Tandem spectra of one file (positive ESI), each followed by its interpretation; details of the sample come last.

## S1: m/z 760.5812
86.093; 8 | 104.110; 9 | 115.074; 8 | 168.064; 14 | 184.072; 100 = C5H15NO4P+ | 185.073; 19 | 185.091; 12 | 193.037; 9 | 227.885; 8 | 312.850; 8 | 474.245; 8 | 555.332; 9 | 603.547; 8 = C36H76O4P+ | 639.030; 8
Interpretation: [M+H]+ of PC 34:1, C42H82NO8P (rule-based lipid annotation). Only the total of carbons and double bonds is known. Elutes at 8.1 min.

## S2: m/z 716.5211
106.048; 14 | 124.999; 16 = C2H6O4P+ | 137.133; 15 = C10H17+ | 164.929; 15 | 184.073; 41 = C5H15NO4P+ | 193.081; 15 | 203.057; 16 | 243.282; 15 | 312.260; 22 | 386.261; 16 | 575.502; 100 = C37H67O4+ | 576.505; 78 | 577.511; 16 | 579.543; 21
Interpretation: The ion is C39H75NO8P+. Confidence 0.98. Elutes at 8.4 min.

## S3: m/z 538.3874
68.999; 12 | 99.077; 13 | 103.078; 13 | 138.068; 12 | 251.239; 14 = C17H31O+ | 256.265; 15 = C16H34NO+ | 264.265; 15 | 282.285; 13 | 283.260; 18 | 284.276; 19 | 366.375; 34 = C24H48NO+ | 367.379; 15 | 397.366; 100 = C25H49O3+ | 398.367; 37
Interpretation: Level 3: LPE 22:0 | C27H56NO7P | [M+H]+. Branching and the place of the chain on the backbone are not determined. Elutes at 8.8 min.

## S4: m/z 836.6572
120.965; 13 | 143.105; 11 | 184.073; 80 = C5H15NO4P+ | 203.125; 12 | 227.037; 11 | 240.099; 12 = C8H19NO5P+ | 283.019; 15 | 301.066; 13 | 305.980; 12 | 406.323; 12 | 660.627; 11 = C43H82NO3+ | 776.607; 13 | 780.595; 17 = C45H83NO7P+ | 836.655; 100 = C49H91NO7P+ (precursor)
Interpretation: The ion is best explained as C49H91NO7P+. Elutes at 9.7 min.

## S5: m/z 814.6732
117.087; 8 | 184.073; 100 = C5H15NO4P+ | 252.268; 16 = C17H34N+ | 264.268; 30 = C18H34N+ | 265.270; 8 | 282.277; 10 = C18H36NO+ | 604.600; 5 | 616.603; 23 = C41H78NO2+ | 617.604; 10 | 618.611; 12 | 634.608; 16 | 635.612; 13 = C45H79O+ | 796.666; 16 | 797.663; 7
Interpretation: Formula only (level 4): ion C47H93NO7P+; adduct uncertain. Elutes at 9.8 min.

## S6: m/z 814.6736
176.145; 9 = C12H18N+ | 184.072; 100 | 185.078; 19 | 186.120; 10 | 186.161; 11 | 233.197; 9 | 252.266; 12 | 264.266; 65 = C18H34N+ | 616.599; 28 | 617.599; 11 | 618.609; 16 | 634.608; 31 | 635.611; 16 = C45H79O+ | 796.665; 14
Interpretation: Precursor ion composition C47H93NO7P+; no structure assigned. Elutes at 10.3 min.

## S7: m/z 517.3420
123.039; 6 | 147.114; 6 | 195.003; 6 | 234.087; 7 | 251.045; 89 = C12H12O4P+ | 252.048; 11 | 287.203; 6 | 307.108; 100 = C16H20O4P+ | 308.112; 6 | 363.170; 94 = C20H28O4P+ | 364.173; 21 | 403.201; 6 = C23H32O4P+ | 419.229; 25 | 515.353; 25
Interpretation: Likely formula C31H49O4P ([M+H]+, ion C31H50O4P+). Confidence 0.91. Elutes at 10.3 min.
Candidates for C31H49O4P [M+H]+, with the chance of each: CC(C)OP(=O)(Oc1ccc(C(C)(C)C)cc1C(C)(C)C)Oc1ccc(C(C)(C)C)cc1C(C)(C)C (in silico) (0.14) | CCCOP(=O)(Oc1ccc(C(C)(C)C)cc1C(C)(C)C)Oc1ccc(C(C)(C)C)cc1C(C)(C)C (in silico) (0.06) | other (0.80)

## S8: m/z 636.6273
85.100; 12 = C6H13+ | 93.065; 13 | 106.965; 14 | 121.065; 15 = C8H9O+ | 184.881; 13 | 250.249; 13 | 264.266; 100 = C18H34N+ | 282.280; 29 = C18H36NO+ | 283.265; 21 = C18H35O2+ | 329.018; 15 | 353.302; 11 = C22H41O3+ | 399.237; 13 | 455.343; 12 | 557.654; 14
Interpretation: Cer 18:1;O2/23:0, C41H81NO3, [M+H]+; ceramide by its class-specific fragments. Double-bond positions are not determined. Elutes at 10.7 min.

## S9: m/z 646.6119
172.067; 12 | 191.033; 10 | 252.268; 15 = C17H34N+ | 262.255; 13 = C18H32N+ | 264.268; 100 = C18H34N+ | 265.270; 12 | 282.280; 10 = C18H36NO+ | 290.960; 11 | 307.269; 13 | 357.851; 10 | 587.498; 9 | 588.530; 11 = C38H70NO3+ | 589.541; 18 | 592.544; 9
Interpretation: Head-group and chain ions give ceramide: Cer 18:1;O2/24:2, C42H79NO3, [M+H]+. Double-bond positions are not determined. Elutes at 11.1 min.

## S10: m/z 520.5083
93.069; 10 = C7H9+ | 107.084; 5 = C8H11+ | 110.105; 5 | 183.206; 5 | 203.137; 5 | 239.789; 5 | 252.266; 6 | 253.268; 9 | 256.268; 6 | 264.267; 100 = C18H34N+ | 265.269; 29 | 282.279; 20 = C18H36NO+ | 478.412; 5 | 518.340; 5
Interpretation: Cer 18:1;O2/16:0, C34H67NO3, [M+H-H2O]+; ceramide by its class-specific fragments. Double-bond positions are not determined. Elutes at 12.6 min.

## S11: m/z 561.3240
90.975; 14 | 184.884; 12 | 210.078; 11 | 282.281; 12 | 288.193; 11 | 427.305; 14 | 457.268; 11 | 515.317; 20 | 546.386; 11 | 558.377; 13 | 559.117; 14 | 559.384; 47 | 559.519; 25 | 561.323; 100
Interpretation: Not annotated. Elutes at 13.1 min.

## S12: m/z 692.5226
99.119; 18 | 216.926; 23 | 226.953; 61 | 239.240; 39 | 313.273; 29 = C19H37O3+ | 336.923; 25 | 495.258; 18 | 549.489; 74 = C35H65O4+ | 551.322; 18 | 551.501; 100 = C35H67O4+ | 552.504; 40 | 553.520; 31 = C35H69O4+ | 607.394; 20 | 689.445; 19
Interpretation: PE 32:0, C37H74NO8P, [M+H]+; phosphatidylethanolamine by its class-specific fragments. Elutes at 13.2 min.

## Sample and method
Species named by the depositors: Homo sapiens
Acquired on: maXis
Study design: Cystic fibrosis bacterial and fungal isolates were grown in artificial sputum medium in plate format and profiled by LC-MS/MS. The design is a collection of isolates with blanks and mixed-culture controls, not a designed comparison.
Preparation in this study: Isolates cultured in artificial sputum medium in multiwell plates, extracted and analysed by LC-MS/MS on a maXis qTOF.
Medium: artificial sputum medium
Material: culture
Data set: CF Strains ASM Media
MassIVE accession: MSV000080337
